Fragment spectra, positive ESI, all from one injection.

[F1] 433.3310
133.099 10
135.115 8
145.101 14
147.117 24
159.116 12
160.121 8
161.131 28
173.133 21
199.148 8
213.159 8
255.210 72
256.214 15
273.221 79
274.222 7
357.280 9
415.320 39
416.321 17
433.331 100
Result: Fragment formulas: 415.320 C27H43O3+, 273.221 C19H29O+, 255.210 C19H27+. C27H45O4+; most likely C27H44O4 as [M+H]+. No structure assigned. Eluted at 458 s.

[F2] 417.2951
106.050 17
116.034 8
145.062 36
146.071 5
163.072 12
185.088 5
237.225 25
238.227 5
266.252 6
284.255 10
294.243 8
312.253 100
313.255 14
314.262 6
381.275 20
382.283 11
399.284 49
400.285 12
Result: Fragment formulas: 399.284 C21H39N2O5+, 381.275 C21H37N2O4+, 312.253 C18H34NO3+, 145.062 C5H9N2O3+. C21H41N2O6+; most likely C21H40N2O6 as [M+H]+. No structure assigned. Eluted at 391 s.
Ranked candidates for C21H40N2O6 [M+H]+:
0.20 CCCCCCCCCCCCCC(O)CC(=O)NCC(=O)NC(CO)C(=O)O (in silico)
0.04 CC(C)CCCCCCCCCCC(O)CC(=O)NCC(=O)NC(CO)C(=O)O (in silico)
0.76 none of these

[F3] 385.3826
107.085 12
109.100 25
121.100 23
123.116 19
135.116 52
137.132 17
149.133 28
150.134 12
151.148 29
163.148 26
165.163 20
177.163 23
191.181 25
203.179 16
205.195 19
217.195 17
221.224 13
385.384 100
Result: Main product ions: 177.163 C13H21+, 163.148 C12H19+, 151.148 C11H19+, 149.133 C11H17+, 135.116 C10H15+, 121.100 C9H13+. Ion formula C28H49+; adduct and structure open. Eluted at 652 s.

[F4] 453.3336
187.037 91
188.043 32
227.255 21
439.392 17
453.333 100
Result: Ion formula C28H46NaO3+; adduct and structure open. This ion alone may not settle the call. Eluted at 744 s.

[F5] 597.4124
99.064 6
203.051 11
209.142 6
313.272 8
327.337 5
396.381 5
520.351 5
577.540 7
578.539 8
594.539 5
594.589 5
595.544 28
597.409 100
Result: Unknown. Eluted at 614 s.

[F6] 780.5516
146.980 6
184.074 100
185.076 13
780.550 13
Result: C44H79NO8P+; most likely C44H78NO8P as [M+H]+. No structure assigned. Eluted at 614 s.

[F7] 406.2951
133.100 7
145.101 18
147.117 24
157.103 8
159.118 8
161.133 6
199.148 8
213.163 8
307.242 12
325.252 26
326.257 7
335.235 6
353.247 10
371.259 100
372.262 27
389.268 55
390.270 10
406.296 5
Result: Fragment formulas: 389.268 C24H37O4+, 371.259 C24H35O3+, 325.252 C23H33O+, 307.242 C23H31+, 147.117 C11H15+, 145.101 C11H13+. Ion formula C24H40NO4+; adduct and structure open. Likely class: Steroids and steroid derivatives. Eluted at 343 s.

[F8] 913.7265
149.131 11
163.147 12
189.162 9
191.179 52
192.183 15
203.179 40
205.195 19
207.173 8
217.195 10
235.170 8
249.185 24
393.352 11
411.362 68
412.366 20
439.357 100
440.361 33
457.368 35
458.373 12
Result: Ion formula C60H97O6+; adduct and structure open. Eluted at 548 s.

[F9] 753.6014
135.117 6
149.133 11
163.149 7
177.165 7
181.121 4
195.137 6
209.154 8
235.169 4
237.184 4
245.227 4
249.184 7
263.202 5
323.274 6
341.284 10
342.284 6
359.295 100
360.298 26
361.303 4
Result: Assigned ions: 359.295 C24H39O2+, 149.133 C11H17+. Ion formula C48H81O6+; adduct and structure open. Eluted at 464 s.

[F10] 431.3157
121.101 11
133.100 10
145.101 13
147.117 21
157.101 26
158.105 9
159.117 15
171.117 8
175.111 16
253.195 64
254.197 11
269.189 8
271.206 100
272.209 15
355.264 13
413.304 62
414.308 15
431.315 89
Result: Fragment formulas: 271.206 C19H27O+, 253.195 C19H25+, 157.101 C12H13+, 147.117 C11H15+. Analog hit: diosgenin | CC1CCC2(OC1)OC1CC3C4CC=C5CC(O)CCC5(C)C4CCC3(C)C1C2C | [M+H]+ | delta +15.9949 | +O. So [M+H]+ of C27H42O4. The link is tentative. Eluted at 433 s.

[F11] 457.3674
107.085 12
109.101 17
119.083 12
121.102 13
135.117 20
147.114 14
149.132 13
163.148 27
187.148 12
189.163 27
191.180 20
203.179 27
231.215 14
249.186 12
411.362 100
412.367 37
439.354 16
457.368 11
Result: Fragments: 411.362 C29H47O+, 189.163 C14H21+. C30H49O3+; most likely C30H48O3 as [M+H]+. No structure assigned. Eluted at 549 s.
Ranked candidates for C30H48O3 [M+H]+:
0.14 Oleanolic acid, CC1(C)CCC2(C(=O)O)CCC3(C)C(=CCC4C5(C)CCC(O)C(C)(C)C5CCC43C)C2C1
0.06 Ursolic acid, CC1CCC2(C(=O)O)CCC3(C)C(=CCC4C5(C)CCC(O)C(C)(C)C5CCC43C)C2C1C
0.04 28-oxoallobetulin, CC1(C)CCC23CCC4(C)C(CCC5C6(C)CCC(O)C(C)(C)C6CCC54C)C2C1OC3=O
0.76 none of these

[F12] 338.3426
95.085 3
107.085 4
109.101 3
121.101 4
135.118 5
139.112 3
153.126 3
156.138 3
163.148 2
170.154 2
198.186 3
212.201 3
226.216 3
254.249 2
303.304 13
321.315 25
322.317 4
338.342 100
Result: Assigned ions: 321.315 C22H41O+, 303.304 C22H39+, 135.118 C10H15+, 107.085 C8H11+. Ion formula C22H44NO+; adduct and structure open. Eluted at 671 s.

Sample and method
Source: Homo sapiens
Acquired on: maXis
Study design: Fecal samples from people with cystic fibrosis were profiled by LC-MS for GNPS analysis.
Material: feces
Clinical group: cystic fibrosis
Study: CF Fecal study
Tags: cystic fibrosis, fecal
Repository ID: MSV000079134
